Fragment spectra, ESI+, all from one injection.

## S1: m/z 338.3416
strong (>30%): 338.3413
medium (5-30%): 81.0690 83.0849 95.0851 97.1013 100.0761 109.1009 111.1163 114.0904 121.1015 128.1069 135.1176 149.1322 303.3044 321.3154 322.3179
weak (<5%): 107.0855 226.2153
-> C22H43NO, seen as [M+H]+: FA 22:1 amide. Belongs to fatty acid amide. It comes off at 448 s.
Annotated peaks: 338.3413 C22H44NO+ precursor | 321.3154 C22H41O+ loss of NH3 | 303.3044 C22H39+ loss of H2O + NH3 | 226.2153 C14H28NO+ | 149.1322 C11H17+ | 135.1176 C10H15+ | 128.1069 C7H14NO+ | 121.1015 C9H13+ | 114.0904 C6H12NO+ | 111.1163 C8H15+ | 109.1009 C8H13+ | 107.0855 C8H11+ | 100.0761 C5H10NO+ | 97.1013 C7H13+ | 95.0851 C7H11+ | 83.0849 C6H11+ | 81.0690 C6H9+

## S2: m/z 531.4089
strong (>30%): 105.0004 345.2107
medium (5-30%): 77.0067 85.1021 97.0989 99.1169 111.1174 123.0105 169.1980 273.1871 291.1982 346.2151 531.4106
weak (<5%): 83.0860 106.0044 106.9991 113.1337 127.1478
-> [M+H]+ of C30H58O5S; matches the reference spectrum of CCCCCCCCCCCCOC(=O)CCSCCC(=O)OCCCCCCC(O)CCCCC. Chain isomers are possible. Class: Organic acids and derivatives / Carboxylic acids and derivatives. It comes off at 483 s.
Annotated peaks: 531.4106 C30H59O5S+ precursor | 345.2107 C18H33O4S+ | 291.1982 C15H31O3S+ | 273.1871 C15H29O2S+ | 127.1478 C9H19+ | 123.0105 C3H7O3S+ | 111.1174 C8H15+ | 105.0004 C3H5O2S+ | 99.1169 C7H15+ | 85.1021 C6H13+ | 83.0860 C6H11+

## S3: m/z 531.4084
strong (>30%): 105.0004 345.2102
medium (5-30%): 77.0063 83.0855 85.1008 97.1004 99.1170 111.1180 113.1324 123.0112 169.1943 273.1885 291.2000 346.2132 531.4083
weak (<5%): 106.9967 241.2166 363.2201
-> C30H58O5S, [M+H]+, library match (level 2). SMILES CCCCCCCCCCCCOC(=O)CCSCCC(=O)OCCCCCCC(O)CCCCC Branching and double-bond position are not determined by this spectrum. (Organic acids and derivatives / Carboxylic acids and derivatives). It comes off at 484 s.
Annotated peaks: 531.4083 C30H59O5S+ precursor | 363.2201 C18H35O5S+ | 345.2102 C18H33O4S+ | 291.2000 C15H31O3S+ | 273.1885 C15H29O2S+ | 241.2166 C15H29O2+ | 169.1943 C12H25+ | 123.0112 C3H7O3S+ | 113.1324 C8H17+ | 105.0004 C3H5O2S+ | 99.1170 C7H15+ | 97.1004 C7H13+ | 85.1008 C6H13+ | 83.0855 C6H11+ | 77.0063 C2H5OS+

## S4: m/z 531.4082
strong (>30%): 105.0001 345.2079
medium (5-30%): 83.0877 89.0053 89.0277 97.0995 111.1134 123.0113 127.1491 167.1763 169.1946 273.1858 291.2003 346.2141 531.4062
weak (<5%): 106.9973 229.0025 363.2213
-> C30H58O5S, [M+H]+: C(CCCCC(O)CCCCC)COC(=O)CCSCCC(=O)OCCCCCCCCCCCC or an isomer (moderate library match). The spectrum does not place double bonds or branches. Class: Organic acids and derivatives > Carboxylic acids and derivatives. It comes off at 486 s.
Annotated peaks: 531.4062 C30H59O5S+ precursor | 363.2213 C18H35O5S+ | 345.2079 C18H33O4S+ | 291.2003 C15H31O3S+ | 273.1858 C18H25O2+ | 169.1946 C12H25+ | 123.0113 C3H7O3S+ | 105.0001 C3H5O2S+ | 89.0053 C3H5OS+

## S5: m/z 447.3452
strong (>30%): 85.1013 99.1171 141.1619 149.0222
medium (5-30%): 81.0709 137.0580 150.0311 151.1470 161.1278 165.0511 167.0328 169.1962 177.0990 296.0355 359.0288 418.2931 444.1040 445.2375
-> Ion C28H47O4+, likely [M+H]+ of C28H46O4; structure open. Likely class: Benzene and substituted derivatives. It comes off at 492 s.
Annotated peaks: 167.0328 C8H7O4+ | 151.1470 C11H19+ | 149.0222 C8H5O3+ | 99.1171 C7H15+ | 85.1013 C6H13+

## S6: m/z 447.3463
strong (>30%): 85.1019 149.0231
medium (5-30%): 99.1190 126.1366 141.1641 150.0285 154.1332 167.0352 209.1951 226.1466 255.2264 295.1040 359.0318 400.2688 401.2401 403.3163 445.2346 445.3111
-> Ion C28H47O4+, likely [M+H]+ of C28H46O4; structure open. Likely class: Benzene and substituted derivatives. It comes off at 496 s.
Annotated peaks: 149.0231 C8H5O3+ | 141.1641 C10H21+ | 85.1019 C6H13+

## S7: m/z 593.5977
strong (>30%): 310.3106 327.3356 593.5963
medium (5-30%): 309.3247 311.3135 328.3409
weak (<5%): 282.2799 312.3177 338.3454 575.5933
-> Ion C38H77N2O2+, likely [M+H]+ of C38H76N2O2; structure open. Likely class: Fatty Acyls. It comes off at 597 s.
Chance of each structure for C38H76N2O2 [M+H]+: CCCCCCCCCCCCCCCCCC(=O)NCCNC(=O)CCCCCCCCCCCCCCCCC, p=53% | something else, p=47%
Annotated peaks: 593.5963 C38H77N2O2+ precursor | 327.3356 C20H43N2O+ | 310.3106 C20H40NO+ | 309.3247 C20H41N2+

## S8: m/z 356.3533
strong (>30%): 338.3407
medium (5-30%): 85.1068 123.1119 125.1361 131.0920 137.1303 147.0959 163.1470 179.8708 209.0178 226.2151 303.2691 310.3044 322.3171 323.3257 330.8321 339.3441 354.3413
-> Ion formula C22H46NO2+; adduct and structure open. It comes off at 716 s.
Annotated peaks: 338.3407 C22H44NO+ loss of H2O | 226.2151 C14H28NO+ | 163.1470 C12H19+

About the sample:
Acquired on: maXis
Sample: run type: blank
Title: AMG 500 09202016
Tags: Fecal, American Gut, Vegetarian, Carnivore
